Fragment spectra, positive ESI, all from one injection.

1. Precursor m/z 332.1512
[149.059,100.0] [C9H9O2+],
[150.061,20.0],
[315.126,10.1] [C18H19O5+ loss of NH3],
[151.058,7.4] [C5H11O5+],
[316.140,7.4],
[149.025,7.3] [C8H5O3+],
[105.032,4.8] [C7H5O+ benzoyl],
[147.059,4.0]
Result: Diethylene glycol dibenzoate, O=C(OCCOCCOC(=O)c1ccccc1)c1ccccc1; C18H18O5, [M+NH4]+. No standard was run. Likely class: Benzene and substituted derivatives. Estimated probability 0.94. Retention 3.0 min.
Chance of each structure for C18H18O5 [M+NH4]+: Diethylene glycol dibenzoate, O=C(OCCOCCOC(=O)c1ccccc1)c1ccccc1: 0.94; none of these: 0.06

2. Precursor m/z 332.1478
[149.060,100.0] [C9H9O2+],
[150.067,14.0],
[315.116,10.6],
[105.035,9.6] [C7H5O+ benzoyl],
[150.042,5.4],
[165.062,4.3],
[167.036,4.1] [C8H7O4+],
[316.133,4.0]
Result: Diethylene glycol dibenzoate, O=C(OCCOCCOC(=O)c1ccccc1)c1ccccc1; C18H18O5, [M+NH4]+. No standard was run. Estimated probability 0.95. Retention 2.0 min.
Chance of each structure for C18H18O5 [M+NH4]+: Diethylene glycol dibenzoate, O=C(OCCOCCOC(=O)c1ccccc1)c1ccccc1: 0.95; none of these: 0.05

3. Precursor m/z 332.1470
[149.059,100.0] [C9H9O2+],
[150.065,21.1],
[315.116,7.4],
[105.035,6.4] [C7H5O+ benzoyl],
[316.123,5.5],
[151.042,4.6]
Result: Diethylene glycol dibenzoate, O=C(OCCOCCOC(=O)c1ccccc1)c1ccccc1; C18H18O5, [M+NH4]+. No standard was run. Estimated probability 0.96. Retention 3.6 min.
Chance of each structure for C18H18O5 [M+NH4]+: Diethylene glycol dibenzoate, O=C(OCCOCCOC(=O)c1ccccc1)c1ccccc1: 0.96; none of these: 0.04

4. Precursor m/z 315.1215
[149.060,100.0] [C9H9O2+],
[150.057,13.6],
[105.034,11.1] [C7H5O+ benzoyl]
Result: Diethylene glycol dibenzoate, O=C(OCCOCCOC(=O)c1ccccc1)c1ccccc1; C18H18O5, [M+H]+. No standard was run. Estimated probability 0.93. Retention 6.9 min.
Chance of each structure for C18H18O5 [M+H]+: Diethylene glycol dibenzoate, O=C(OCCOCCOC(=O)c1ccccc1)c1ccccc1: 0.93; none of these: 0.07

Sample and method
Acquired on: maXis
Method: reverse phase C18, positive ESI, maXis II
Run type: blank
Data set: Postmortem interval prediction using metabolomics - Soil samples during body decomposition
